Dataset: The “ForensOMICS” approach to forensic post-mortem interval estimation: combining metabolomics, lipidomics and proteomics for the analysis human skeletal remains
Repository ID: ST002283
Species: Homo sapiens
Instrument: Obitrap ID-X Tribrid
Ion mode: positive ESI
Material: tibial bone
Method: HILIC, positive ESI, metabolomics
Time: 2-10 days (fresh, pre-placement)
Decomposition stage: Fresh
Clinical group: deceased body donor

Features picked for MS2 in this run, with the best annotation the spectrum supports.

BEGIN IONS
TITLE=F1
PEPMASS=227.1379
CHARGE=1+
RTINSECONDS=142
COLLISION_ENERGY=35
55.0539 20 C4H7+ loss of C7H12N2O3
79.0538 13 C6H7+ loss of C5H12N2O3
82.0647 24 C5H8N+ loss of C6H11NO3
100.1115 16 C6H14N+ loss of C5H5NO3
128.0700 42 C6H10NO2+ loss of C5H9NO
138.1268 15 C9H16N+ loss of C2H3NO3
166.1219 55 C10H16NO+ loss of CH3NO2
181.1326 33 C10H17N2O+ loss of CH2O2
209.1277 100 C11H17N2O2+ loss of H2O
227.1382 71 C11H19N2O3+ (precursor)
END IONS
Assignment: C11H19N2O3+; most likely C11H18N2O3 as [M+H]+. No structure assigned. (p = 0.84)

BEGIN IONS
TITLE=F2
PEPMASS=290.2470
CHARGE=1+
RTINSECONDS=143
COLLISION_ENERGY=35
72.0803 8 C4H10N+
203.1423 14 C14H19O+ loss of C5H13N
219.1735 100 C15H23O+ loss of C4H9N
END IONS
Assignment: Ion formula C19H32NO+; adduct and structure open. Likely class: Benzene and substituted derivatives. (p = 0.99)

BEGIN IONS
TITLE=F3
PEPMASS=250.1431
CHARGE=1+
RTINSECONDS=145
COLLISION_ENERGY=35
79.0538 12 C6H7+ loss of C8H13NO3
81.0694 48 C6H9+ loss of C8H11NO3
109.0642 25 C7H9O+ loss of C7H11NO2
122.0593 13 C7H8NO+ loss of C7H12O2
140.0699 31 C7H10NO2+ loss of C7H10O
168.0647 27 C8H10NO3+ loss of C6H10
176.1426 5 C12H18N+ loss of C2H2O3
204.1375 12 C13H18NO+ loss of CH2O2
232.1321 5 C14H18NO2+ loss of H2O
250.1428 100 C14H20NO3+ (precursor)
END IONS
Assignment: Ion formula C14H20NO3+; adduct and structure open. (p = 1.00)

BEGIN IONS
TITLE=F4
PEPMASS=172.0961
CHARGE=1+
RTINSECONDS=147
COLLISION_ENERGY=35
57.0332 3 C3H5O+ loss of C5H9NO2
68.0490 26 C4H6N+ loss of C4H8O3
69.0332 7 C4H5O+ loss of C4H9NO2
70.0647 3 C4H8N+ loss of C4H6O3
73.0474 3
86.0597 4 C4H8NO+ loss of C4H6O2
88.0749 3 C4H10NO+ loss of C4H4O2
146.1787 2
155.0697 3 C8H11O3+ loss of NH3
172.0961 100 C8H14NO3+ (precursor)
END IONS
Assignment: Ion formula C8H14NO3+; adduct and structure open. (p = 1.00)

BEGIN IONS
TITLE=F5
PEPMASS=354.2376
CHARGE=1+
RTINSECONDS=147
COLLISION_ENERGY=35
70.0648 28 C4H8N+
87.0435 34 C4H7O2+
103.0748 32 C5H11O2+
114.0907 33 C6H12NO+
130.9666 23
154.1584 100 C10H20N+
211.1802 44 C12H23N2O+ loss of C6H9NO3
239.1745 34 C13H23N2O2+ loss of C5H9NO2
255.1693 97 C13H23N2O3+ loss of C5H9NO
354.2331 43 C18H32N3O4+ (precursor)
END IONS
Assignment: Ion formula C18H32N3O4+; adduct and structure open. (p = 0.95)

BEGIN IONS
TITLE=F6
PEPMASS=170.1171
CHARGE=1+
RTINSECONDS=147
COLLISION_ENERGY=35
55.0539 100 C4H7+ loss of C5H9NO2
57.0696 18 C4H9+ loss of C5H7NO2
79.0538 29 C6H7+ loss of C3H9NO2
83.0851 43 C6H11+ loss of C3H5NO2
97.1007 34 C7H13+ loss of C2H3NO2
107.0850 38 C8H11+ loss of CH5NO2
124.1115 21 C8H14N+ loss of CH2O2
125.0955 31 C8H13O+ loss of CH3NO
135.0799 18 C9H11O+ loss of H2O + NH3
170.1169 27 C9H16NO2+ (precursor)
END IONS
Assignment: Ion formula C9H16NO2+; adduct and structure open. (p = 1.00)

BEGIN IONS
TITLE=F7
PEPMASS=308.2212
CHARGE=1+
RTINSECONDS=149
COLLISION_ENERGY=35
122.0595 4 C7H8NO+ loss of C11H22O2
123.0671 2
136.0751 8 C8H10NO+ loss of C10H20O2
178.1216 2 C11H16NO+ loss of C7H14O2
179.1297 8 C11H17NO+•
192.1376 2 C12H18NO+ loss of C6H12O2
262.2157 5 C17H28NO+ loss of CH2O2
290.2104 51 C18H28NO2+ loss of H2O
308.2210 100 C18H30NO3+ (precursor)
END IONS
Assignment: C18H30NO3+; most likely C18H29NO3 as [M+H]+. No structure assigned. (p = 0.96)

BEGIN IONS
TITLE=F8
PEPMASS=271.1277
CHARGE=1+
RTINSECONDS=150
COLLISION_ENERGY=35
58.9390 10
70.0647 100 C4H8N+
81.9630 9
114.0544 33 C5H8NO2+ loss of C7H11NO3
116.0701 31 C5H10NO2+ loss of C7H9NO3
122.9671 12
128.0701 95 C6H10NO2+ loss of C6H9NO3
130.0858 25 C6H12NO2+ loss of C6H7NO3
180.0240 11
243.0068 14
END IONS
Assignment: C12H19N2O5+; most likely C12H18N2O5 as [M+H]+. No structure assigned. (p = 0.96).
Chance of each structure for C12H18N2O5 [M+H]+: 0.13 COC(=O)C1CCCN1C(=O)N1CCCC1C(=O)O; 0.87 other

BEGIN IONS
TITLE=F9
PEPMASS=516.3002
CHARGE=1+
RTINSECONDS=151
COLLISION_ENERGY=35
89.0591 30 C4H9O2+
133.0853 19 C6H13O3+
155.0694 41 C8H11O3+
173.0802 100 C8H13O4+
272.9981 18
286.0333 17
371.2291 21 C19H33NO6+•
481.2644 35
END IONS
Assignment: Ion formula C22H46NO12+; adduct and structure open. (p = 0.97)

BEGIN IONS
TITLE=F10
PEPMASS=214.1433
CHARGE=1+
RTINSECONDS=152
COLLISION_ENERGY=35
77.0252 36 C5H3N+•
87.9137 37
95.0851 100 C7H11+ loss of C4H9NO3
109.1007 44 C8H13+ loss of C3H7NO3
112.1116 93 C7H14N+ loss of C4H6O3
137.0957 48 C9H13O+ loss of C2H7NO2
154.1219 53 C9H16NO+ loss of C2H4O2
170.8879 34
172.1328 73 C9H18NO2+ loss of C2H2O
214.1426 48 C11H20NO3+ (precursor)
END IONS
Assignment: Ion formula C11H20NO3+; adduct and structure open. (p = 0.99)

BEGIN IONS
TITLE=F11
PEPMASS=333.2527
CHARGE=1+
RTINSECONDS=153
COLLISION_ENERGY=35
70.0646 7 C4H8N+
115.0859 32 C5H11N2O+
134.9473 7
147.1484 6 C7H19N2O+ loss of C13H14O
203.1424 11 C14H19O+ loss of C6H14N2O
219.1735 100 C15H23O+ loss of C5H10N2O
END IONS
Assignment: C20H33N2O2+; most likely C20H32N2O2 as [M+H]+. No structure assigned. (p = 0.97)

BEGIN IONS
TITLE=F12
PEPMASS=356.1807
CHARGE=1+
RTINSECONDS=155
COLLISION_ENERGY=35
70.0647 74 C4H8N+
72.0804 46 C4H10N+
98.0595 24 C5H8NO+
116.0700 100 C5H10NO2+
129.1017 41 C6H13N2O+
145.0487 29 C6H9O4+
156.1012 12 C8H14NO2+
173.0915 32 C7H13N2O3+ loss of C9H13NO3
188.0695 17 C11H10NO2+ loss of C5H16N2O4
189.0773 17 C11H11NO2+•
END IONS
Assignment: Best ion formula, uncertain: C16H26N3O6+. (p = 0.68)

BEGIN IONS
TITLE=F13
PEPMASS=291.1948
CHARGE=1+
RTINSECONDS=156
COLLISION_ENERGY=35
57.0331 39 C3H5O+
81.0695 84 C6H9+
90.9873 37
91.0536 52 C7H7+
93.0693 53 C7H9+ loss of C11H18O3
105.0694 71 C8H9+ loss of C10H18O3
111.0432 40 C6H7O2+ loss of C12H20O
121.0640 36 C8H9O+ loss of C10H18O2
147.0798 36 C10H11O+ loss of C8H16O2
291.1941 100 C18H27O3+ (precursor)
END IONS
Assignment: Ion formula C18H27O3+; adduct and structure open. Likely class: Fatty Acyls. (p = 1.00)

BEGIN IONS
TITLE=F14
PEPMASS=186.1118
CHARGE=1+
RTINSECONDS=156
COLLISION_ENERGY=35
70.0284 15 C3H4NO+ loss of C6H12O2
72.0440 11 C3H6NO+ loss of C6H10O2
80.0490 21 C5H6N+ loss of C4H10O3
84.0440 20 C4H6NO+ loss of C5H10O2
84.0803 21 C5H10N+ loss of C4H6O3
97.0279 16 C5H5O2+ loss of C4H11NO
98.0595 11 C5H8NO+ loss of C4H8O2
122.0958 18 C8H12N+ loss of CH2O2 + H2O
140.1064 100 C8H14NO+ loss of CH2O2
186.1117 40 C9H16NO3+ (precursor)
END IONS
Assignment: Ion formula C9H16NO3+; adduct and structure open. Likely class: Carboxylic acids and derivatives. (p = 1.00)

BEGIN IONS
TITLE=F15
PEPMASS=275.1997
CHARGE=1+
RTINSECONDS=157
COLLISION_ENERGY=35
67.0539 31 C5H7+
69.0696 26 C5H9+
81.0696 24 C6H9+ loss of C12H18O2
84.0440 34
91.0537 44 C7H7+ loss of C11H20O2
95.0852 36 C7H11+ loss of C11H16O2
105.0694 73 C8H9+ loss of C10H18O2
119.0850 43 C9H11+ loss of C9H16O2
147.1163 29 C11H15+ loss of C7H12O2
275.1995 100 C18H27O2+ (precursor)
END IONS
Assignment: Ion formula C18H27O2+; adduct and structure open. Likely class: Fatty Acyls. (p = 1.00)

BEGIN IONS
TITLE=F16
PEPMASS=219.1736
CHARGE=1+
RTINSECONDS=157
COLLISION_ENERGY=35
79.0538 3 C6H7+ loss of C9H16O
81.0694 3 C6H9+ loss of C9H14O
91.0537 3 C7H7+ loss of C8H16O
105.0693 4 C8H9+ loss of C7H14O
119.0850 7 C9H11+ loss of C6H12O
121.1006 6 C9H13+ loss of C6H10O
133.1006 9 C10H13+ loss of C5H10O
161.1321 3 C12H17+ loss of C3H6O
203.1423 34 C14H19O+ loss of CH4
219.1735 100 C15H23O+ (precursor)
END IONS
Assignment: Ion formula C15H23O+; adduct and structure open. May be an in-source fragment. (p = 1.00)

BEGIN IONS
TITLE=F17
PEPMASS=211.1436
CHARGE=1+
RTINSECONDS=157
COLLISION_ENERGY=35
70.0647 69 C4H8N+ loss of C7H11NO2
82.0647 5 C5H8N+ loss of C6H11NO2
91.0538 4 C7H7+ loss of C4H12N2O2
95.0487 5 C6H7O+ loss of C5H12N2O
98.0595 100 C5H8NO+ loss of C6H11NO
99.0912 6 C5H11N2+ loss of C6H8O2
126.0544 13 C6H8NO2+ loss of C5H11N
165.1015 8 C9H13N2O+ loss of C2H6O
193.0965 7
211.1432 10 C11H19N2O2+ (precursor)
END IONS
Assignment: Ion formula C11H19N2O2+; adduct and structure open. Likely class: Carboxylic acids and derivatives. (p = 1.00)

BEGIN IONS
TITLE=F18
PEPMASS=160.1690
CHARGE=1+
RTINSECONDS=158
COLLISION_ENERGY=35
57.0695 6 C4H9+ loss of C5H13NO
58.0648 31 C3H8N+ loss of C6H14O
100.0751 45
100.1115 100 C6H14N+ loss of C3H8O
142.1585 4 C9H20N+ loss of H2O
160.1689 34 C9H22NO+ (precursor)
END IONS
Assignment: C9H22NO+; most likely C9H21NO as [M+H]+. No structure assigned. (p = 0.97).
Chance of each structure for C9H21NO [M+H]+: 0.15 4-[butyl(methyl)amino]butan-2-ol, CCCCN(C)CCC(C)O (in silico); 0.85 other

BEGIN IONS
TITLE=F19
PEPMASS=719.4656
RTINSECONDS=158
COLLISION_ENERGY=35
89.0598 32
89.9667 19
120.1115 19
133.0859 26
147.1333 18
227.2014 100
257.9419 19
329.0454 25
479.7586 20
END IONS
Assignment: No annotation.

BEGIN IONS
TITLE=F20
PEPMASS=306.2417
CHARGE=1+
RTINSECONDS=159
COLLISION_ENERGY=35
88.0752 9 C4H10NO+
203.1424 11 C14H19O+ loss of C5H13NO
219.1736 100 C15H23O+ loss of C4H9NO
END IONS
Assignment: Ion formula C19H32NO2+; adduct and structure open. (p = 1.00)

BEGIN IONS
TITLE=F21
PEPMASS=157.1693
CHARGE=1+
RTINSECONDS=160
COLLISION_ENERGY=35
57.0696 13 C4H9+ loss of C5H12N2
70.0648 2 C4H8N+ loss of C5H13N
72.0804 9 C4H10N+ loss of C5H11N
76.9426 1
86.0960 2 C5H12N+ loss of C4H9N
97.0642 1
101.1068 29 C5H13N2+ loss of C4H8
129.1017 10
130.1586 2 C8H20N+ loss of HCN
157.1693 100 C9H21N2+ (precursor)
END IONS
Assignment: C9H21N2+; most likely C9H20N2 as [M+H]+. No structure assigned. (p = 0.93)

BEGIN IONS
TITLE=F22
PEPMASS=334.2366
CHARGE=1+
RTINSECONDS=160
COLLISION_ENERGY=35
116.0699 18 C5H10NO2+
203.1422 13 C14H19O+ loss of C6H13NO2
219.1735 100 C15H23O+ loss of C5H9NO2
END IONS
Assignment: C20H32NO3+; most likely C20H31NO3 as [M+H]+. No structure assigned. Likely class: Carboxylic acids and derivatives. (p = 1.00).
Chance of each structure for C20H31NO3 [M+H]+: 0.22 CC(C)(C)c1cc(CN2CCCC2C(=O)O)cc(C(C)(C)C)c1O (in silico); 0.78 other

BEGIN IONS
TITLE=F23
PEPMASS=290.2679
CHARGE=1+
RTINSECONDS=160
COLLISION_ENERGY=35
57.0695 5 C4H9+
58.0647 3 C3H8N+
60.0441 3 C2H6NO+
74.0596 9 C3H8NO+
88.0751 27 C4H10NO+
118.0854 6 C5H12NO2+ loss of C11H24O
122.0806 5 C4H12NO3+ loss of C12H24
242.2468 40 C15H32NO+ loss of CH4O2
272.2569 3 C16H34NO2+ loss of H2O
290.2678 100 C16H36NO3+ (precursor)
END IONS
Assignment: Best ion formula, uncertain: C16H36NO3+. (p = 0.50)

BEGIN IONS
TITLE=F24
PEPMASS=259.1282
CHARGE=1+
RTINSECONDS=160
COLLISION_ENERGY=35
70.0647 41 C4H8N+ loss of C7H11NO5
86.0596 49 C4H8NO+ loss of C7H11NO4
98.0595 100 C5H8NO+ loss of C6H11NO4
199.8517 14
241.1168 25 C11H17N2O4+ loss of H2O
END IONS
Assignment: C11H19N2O5+; most likely C11H18N2O5 as [M+H]+. No structure assigned. (p = 0.85)

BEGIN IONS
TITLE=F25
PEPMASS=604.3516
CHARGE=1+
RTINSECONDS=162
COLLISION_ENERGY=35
83.0486 12 C5H7O+
87.0435 38 C4H7O2+
89.0591 70 C4H9O2+
99.0434 28 C5H7O2+
111.0433 16 C6H7O2+
133.0851 54 C6H13O3+
155.0694 19 C8H11O3+
177.1111 13 C8H17O4+
305.1581 11 C14H25O7+
587.3248 100 C26H51O14+ loss of NH3
END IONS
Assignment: C26H54NO14+; most likely C26H50O14 as [M+NH4]+. No structure assigned. (p = 0.95)

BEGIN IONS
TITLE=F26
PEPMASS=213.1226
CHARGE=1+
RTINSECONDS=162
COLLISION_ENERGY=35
70.0647 6 C4H8N+ loss of C6H9NO3
72.0804 18 C4H10N+ loss of C6H7NO3
82.0647 10 C5H8N+ loss of C5H9NO3
96.0439 5 C5H6NO+ loss of C5H11NO2
100.0384 5 C4H6NO2+ loss of C6H11NO
111.0547 12 C5H7N2O+ loss of C5H10O2
124.1114 9 C8H14N+ loss of C2H3NO3
152.1065 8 C9H14NO+ loss of CH3NO2
170.1171 6 C9H16NO2+ loss of HNCO
213.1225 100 C10H17N2O3+ (precursor)
END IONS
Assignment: C10H17N2O3+; most likely C10H16N2O3 as [M+H]+. No structure assigned. (p = 0.82)

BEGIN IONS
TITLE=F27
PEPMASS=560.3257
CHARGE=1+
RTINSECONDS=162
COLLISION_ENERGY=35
87.0435 25 C4H7O2+
89.0591 64 C4H9O2+
99.0435 32 C5H7O2+
111.0434 13 C6H7O2+
133.0852 41 C6H13O3+
155.0695 21 C8H11O3+
177.1112 11 C8H17O4+
261.1323 9 C12H21O6+
305.1581 12 C14H25O7+
543.2994 100 C24H47O13+ loss of NH3
END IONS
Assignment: C24H50NO13+; most likely C24H46O13 as [M+NH4]+. No structure assigned. (p = 0.97)

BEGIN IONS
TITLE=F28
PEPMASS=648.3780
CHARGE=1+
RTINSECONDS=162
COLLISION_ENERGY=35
87.0435 36 C4H7O2+
89.0591 87 C4H9O2+
99.0435 32 C5H7O2+
111.0434 19 C6H7O2+
133.0852 65 C6H13O3+
155.0695 23 C8H11O3+
173.0800 13 C8H13O4+
177.1112 21 C8H17O4+
631.3511 100 C28H55O15+ loss of NH3
648.3776 15 C28H58NO15+ (precursor)
END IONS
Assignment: C28H58NO15+; most likely C28H54O15 as [M+NH4]+. No structure assigned. (p = 0.93).
Chance of each structure for C28H54O15 [M+NH4]+: 0.08 OCCOCCOCCOCCOCCOCCOC1COC2C(OCCOCCOCCOCCOCCO)COC12 (in silico); 0.05 O=C(O)CCCCC(=O)OCCOCCOCCOCCOCCOCCOCCOCCOCCOCCOCCO; 0.87 other

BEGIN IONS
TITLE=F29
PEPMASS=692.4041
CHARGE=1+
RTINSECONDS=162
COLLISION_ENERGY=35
87.0435 41 C4H7O2+
89.0591 91 C4H9O2+
99.0434 26 C5H7O2+
111.0434 17 C6H7O2+
133.0852 67 C6H13O3+
155.0695 21 C8H11O3+
177.1112 27 C8H17O4+
305.1580 12 C14H25O7+
675.3773 100 C30H59O16+ loss of NH3
692.4029 21 C30H62NO16+ (precursor)
END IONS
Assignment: C30H62NO16+; most likely C30H58O16 as [M+NH4]+. No structure assigned. (p = 0.90).
Chance of each structure for C30H58O16 [M+NH4]+: 0.08 OCCOCCOCCOCCOCCOCCOC1COC2C(OCCOCCOCCOCCOCCOCCO)COC12 (in silico); 0.04 O=C(O)CCCCC(=O)OCCOCCOCCOCCOCCOCCOCCOCCOCCOCCOCCOCCO; 0.03 O=C(CCCCC(=O)OCCOCCOCCOCCOCCOCCO)OCCOCCOCCOCCOCCOCCO (in silico); 0.85 other

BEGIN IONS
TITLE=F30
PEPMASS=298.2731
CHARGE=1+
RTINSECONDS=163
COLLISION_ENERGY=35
70.0647 100 C4H8N+
72.0803 13 C4H10N+
84.0801 10 C5H10N+
87.0436 45 C4H7O2+
98.0595 15 C5H8NO+
116.0699 12 C5H10NO2+ loss of C13H26
127.0860 24
155.0809 14
173.0913 13
252.1331 13
END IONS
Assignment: Ion formula C18H36NO2+; adduct and structure open. (p = 0.99).
Chance of each structure for C18H35NO2 [M+H]+: 0.11 CCCCCCCCCCCCCN1CCCC1C(=O)O; 0.04 CCCCCCCCCCCCCOC(=O)C1CCCN1 (in silico); 0.85 other
